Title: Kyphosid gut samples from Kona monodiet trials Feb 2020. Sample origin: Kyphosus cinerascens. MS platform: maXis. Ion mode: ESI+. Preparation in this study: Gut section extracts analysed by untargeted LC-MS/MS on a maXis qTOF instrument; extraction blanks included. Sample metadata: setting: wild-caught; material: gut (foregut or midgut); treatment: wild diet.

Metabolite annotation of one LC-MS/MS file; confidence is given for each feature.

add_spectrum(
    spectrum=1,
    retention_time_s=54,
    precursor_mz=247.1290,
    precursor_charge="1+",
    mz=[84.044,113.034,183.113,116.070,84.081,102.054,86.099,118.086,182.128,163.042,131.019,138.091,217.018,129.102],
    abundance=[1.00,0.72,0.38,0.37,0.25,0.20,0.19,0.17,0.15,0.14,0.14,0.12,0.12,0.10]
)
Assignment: Assigned ions: 113.034 C4H5N2O2+, 84.044 C4H6NO+. Likely formula C10H18N2O5 ([M+H]+, ion C10H19N2O5+).
Possible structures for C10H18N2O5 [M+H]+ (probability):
H-glu-val-oh, CC(C)C(NC(=O)C(N)CCC(=O)O)C(=O)O 0.48
none of these 0.52

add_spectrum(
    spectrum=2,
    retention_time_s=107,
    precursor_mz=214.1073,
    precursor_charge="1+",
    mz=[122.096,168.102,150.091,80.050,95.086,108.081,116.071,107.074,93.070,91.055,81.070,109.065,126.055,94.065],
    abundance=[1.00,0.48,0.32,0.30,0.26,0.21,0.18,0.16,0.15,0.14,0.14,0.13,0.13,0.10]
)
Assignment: Losses: CH2O2 (formic acid (or H2O + CO)) to 168.102. Tentative: kainic acid (C10H15NO4, [M+H]+), C(C(=O)O)C1C(C(=C)C)CNC1C(=O)O, or a close isomer.

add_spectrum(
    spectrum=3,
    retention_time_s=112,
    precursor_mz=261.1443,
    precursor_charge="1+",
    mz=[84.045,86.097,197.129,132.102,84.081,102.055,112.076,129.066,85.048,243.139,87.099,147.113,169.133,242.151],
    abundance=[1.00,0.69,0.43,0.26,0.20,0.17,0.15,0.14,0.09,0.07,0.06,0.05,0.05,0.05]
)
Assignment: Peaks explained: 197.129 C10H17N2O2+, 86.097 C5H12N+, 84.045 C4H6NO+. Likely formula C11H20N2O5 ([M+H]+, ion C11H21N2O5+). Class: Carboxylic acids and derivatives.
Possible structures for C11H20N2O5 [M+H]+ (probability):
Glu-Leu, CC(C)CC(NC(=O)C(N)CCC(=O)O)C(=O)O 0.50
glutamylisoleucine, CCC(C)C(NC(=O)C(N)CCC(=O)O)C(=O)O 0.04
none of these 0.46
